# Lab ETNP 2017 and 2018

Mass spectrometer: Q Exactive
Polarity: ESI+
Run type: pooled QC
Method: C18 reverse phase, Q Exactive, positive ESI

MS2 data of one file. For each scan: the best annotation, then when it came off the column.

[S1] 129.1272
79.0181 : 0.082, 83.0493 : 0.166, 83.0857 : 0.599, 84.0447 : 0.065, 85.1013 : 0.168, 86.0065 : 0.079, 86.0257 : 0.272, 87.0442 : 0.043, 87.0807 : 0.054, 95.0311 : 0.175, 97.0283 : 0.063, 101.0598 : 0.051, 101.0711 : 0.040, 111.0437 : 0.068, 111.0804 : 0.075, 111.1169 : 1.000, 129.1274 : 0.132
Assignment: The ion is C8H17O+. It comes off at 5.14 min.
Fragment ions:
  129.1274 = precursor
  111.1169 = C8H15+ loss of H2O
  87.0807 = C5H11O+ loss of C3H6
  85.1013 = C6H13+ loss of C2H4O
  83.0857 = C6H11+ loss of C2H6O

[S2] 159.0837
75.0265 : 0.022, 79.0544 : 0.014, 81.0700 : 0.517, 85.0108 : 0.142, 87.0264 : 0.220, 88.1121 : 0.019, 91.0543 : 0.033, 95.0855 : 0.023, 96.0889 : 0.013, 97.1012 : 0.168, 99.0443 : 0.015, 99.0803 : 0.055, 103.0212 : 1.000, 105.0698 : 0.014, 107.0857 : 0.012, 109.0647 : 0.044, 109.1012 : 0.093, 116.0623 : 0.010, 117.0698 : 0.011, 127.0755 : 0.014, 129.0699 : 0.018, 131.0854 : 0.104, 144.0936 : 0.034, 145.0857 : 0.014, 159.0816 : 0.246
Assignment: The ion is C8H15OS+. It comes off at 4.93 min.
Fragment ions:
  109.1012 = C8H13+ loss of H2OS
  109.0647 = C7H9O+ loss of CH6S
  103.0212 = C4H7OS+ loss of C4H8
  99.0803 = C6H11O+ loss of C2H4S
  97.1012 = C7H13+ loss of CH2OS
  87.0264 = C4H7S+ loss of C4H8O
  85.0108 = C4H5S+ loss of C4H10O
  81.0700 = C6H9+ loss of C2H6OS

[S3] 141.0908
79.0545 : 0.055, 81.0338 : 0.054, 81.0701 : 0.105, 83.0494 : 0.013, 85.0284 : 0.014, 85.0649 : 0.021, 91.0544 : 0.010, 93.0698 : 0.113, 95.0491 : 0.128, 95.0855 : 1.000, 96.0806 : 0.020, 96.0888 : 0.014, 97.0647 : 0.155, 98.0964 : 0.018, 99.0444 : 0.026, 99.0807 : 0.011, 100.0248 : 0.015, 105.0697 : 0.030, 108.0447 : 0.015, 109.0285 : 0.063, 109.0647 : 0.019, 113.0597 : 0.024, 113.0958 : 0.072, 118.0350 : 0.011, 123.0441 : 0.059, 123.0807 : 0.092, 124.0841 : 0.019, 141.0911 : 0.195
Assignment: The ion is C8H13O2+. It comes off at 4.86 min.
Ranked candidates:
  3-(oxan-2-yl)propanoic acid, O=C(O)CCC1CCCCO1 as [M+H-H2O]+ 22%
  Dimedone, CC1(C)CC(=O)CC(=O)C1 as [M+H]+ 10%
  5-(1-hydroxy-2-methylpropyl)oxolan-2-one, CC(C)C(O)C1CCC(=O)O1 as [M+H-H2O]+ 6%
  none of these 62%
Fragment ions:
  141.0911 = precursor
  123.0807 = C8H11O+ loss of H2O
  113.0958 = C7H13O+ loss of CO
  97.0647 = C6H9O+ loss of C2H4O
  95.0855 = C7H11+ loss of CH2O2
  95.0491 = C6H7O+ loss of C2H6O
  93.0698 = C7H9+ loss of CH4O2
  81.0701 = C6H9+ loss of C2H4O2
  81.0338 = C5H5O+ loss of C3H8O
  79.0545 = C6H7+ loss of C2H6O2

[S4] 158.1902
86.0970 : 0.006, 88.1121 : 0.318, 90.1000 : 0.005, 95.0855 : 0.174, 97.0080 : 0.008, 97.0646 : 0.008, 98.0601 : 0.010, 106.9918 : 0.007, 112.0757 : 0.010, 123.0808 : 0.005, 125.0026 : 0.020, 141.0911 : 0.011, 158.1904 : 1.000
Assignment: The ion is C10H24N+. It comes off at 4.92 min.
Fragment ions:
  158.1904 = precursor
  88.1121 = C5H14N+ loss of C5H10

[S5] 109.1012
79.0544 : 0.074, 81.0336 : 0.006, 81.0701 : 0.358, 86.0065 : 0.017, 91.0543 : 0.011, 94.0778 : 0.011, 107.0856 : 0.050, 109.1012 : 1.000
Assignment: The ion is C8H13+. It comes off at 5.81 min.
Fragment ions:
  109.1012 = precursor
  81.0701 = C6H9+ loss of C2H4
  79.0544 = C6H7+ loss of C2H6

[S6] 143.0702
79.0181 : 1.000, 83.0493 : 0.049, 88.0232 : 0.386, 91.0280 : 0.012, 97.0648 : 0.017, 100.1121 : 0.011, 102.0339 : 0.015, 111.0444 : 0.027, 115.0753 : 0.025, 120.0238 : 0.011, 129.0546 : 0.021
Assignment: The ion is C7H11O3+. May be an in-source fragment. It comes off at 5.90 min.
Fragment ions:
  83.0493 = C5H7O+ loss of C2H4O2
  79.0181 = C5H3O+ loss of C2H8O2

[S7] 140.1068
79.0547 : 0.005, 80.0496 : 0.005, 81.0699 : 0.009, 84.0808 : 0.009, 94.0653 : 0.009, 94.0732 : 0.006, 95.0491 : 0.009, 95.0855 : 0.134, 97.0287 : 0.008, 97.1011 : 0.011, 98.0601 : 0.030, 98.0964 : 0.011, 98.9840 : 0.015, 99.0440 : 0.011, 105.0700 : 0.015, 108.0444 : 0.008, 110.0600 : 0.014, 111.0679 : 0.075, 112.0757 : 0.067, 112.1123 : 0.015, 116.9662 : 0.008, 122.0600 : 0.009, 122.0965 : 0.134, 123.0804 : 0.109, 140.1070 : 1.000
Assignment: The ion is C8H14NO+. It comes off at 4.90 min.
Fragment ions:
  140.1070 = precursor
  123.0804 = C8H11O+ loss of NH3
  122.0965 = C8H12N+ loss of H2O
  112.1123 = C7H14N+ loss of CO
  112.0757 = C6H10NO+ loss of C2H4
  110.0600 = C6H8NO+ loss of C2H6
  105.0700 = C8H9+ loss of H2O + NH3
  98.0964 = C6H12N+ loss of C2H2O
  98.0601 = C5H8NO+ loss of C3H6
  97.1011 = C7H13+ loss of HNCO
  95.0855 = C7H11+ loss of CH3NO
  95.0491 = C6H7O+ loss of C2H7N
  94.0653 = C6H8N+ loss of C2H6O
  84.0808 = C5H10N+ loss of C3H4O
  81.0699 = C6H9+ loss of C2H5NO
  80.0496 = C5H6N+ loss of C3H8O

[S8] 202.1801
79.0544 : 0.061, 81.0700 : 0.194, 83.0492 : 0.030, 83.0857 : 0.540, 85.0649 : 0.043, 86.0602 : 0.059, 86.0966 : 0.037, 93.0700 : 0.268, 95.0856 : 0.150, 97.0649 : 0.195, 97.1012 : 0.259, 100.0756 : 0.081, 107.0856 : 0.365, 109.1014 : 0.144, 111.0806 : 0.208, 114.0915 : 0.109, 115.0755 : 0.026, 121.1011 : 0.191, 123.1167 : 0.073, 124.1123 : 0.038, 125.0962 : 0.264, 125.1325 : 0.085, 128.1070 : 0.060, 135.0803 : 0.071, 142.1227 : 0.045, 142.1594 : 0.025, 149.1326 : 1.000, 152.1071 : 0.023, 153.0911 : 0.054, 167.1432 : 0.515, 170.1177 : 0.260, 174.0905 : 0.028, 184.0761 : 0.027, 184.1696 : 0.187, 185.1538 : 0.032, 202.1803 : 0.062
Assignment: The ion is C11H24NO2+. It comes off at 5.99 min.
Fragment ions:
  202.1803 = precursor
  184.1696 = C11H22NO+ loss of H2O
  167.1432 = C11H19O+ loss of H2O + NH3
  149.1326 = C11H17+ loss of 2 H2O + NH3
  142.1227 = C8H16NO+ loss of C3H8O
  128.1070 = C7H14NO+ loss of C4H10O
  125.1325 = C9H17+ loss of C2H7NO2
  125.0962 = C8H13O+ loss of C3H11NO
  123.1167 = C9H15+ loss of C2H9NO2
  121.1011 = C9H13+ loss of C2H11NO2
  114.0915 = C6H12NO+ loss of C5H12O
  111.0806 = C7H11O+ loss of C4H13NO
  109.1014 = C8H13+ loss of C3H11NO2
  107.0856 = C8H11+ loss of C3H13NO2
  100.0756 = C5H10NO+
  97.1012 = C7H13+
  97.0649 = C6H9O+
  95.0856 = C7H11+
  93.0700 = C7H9+
  86.0602 = C4H8NO+
  85.0649 = C5H9O+
  83.0857 = C6H11+
  81.0700 = C6H9+
  79.0544 = C6H7+
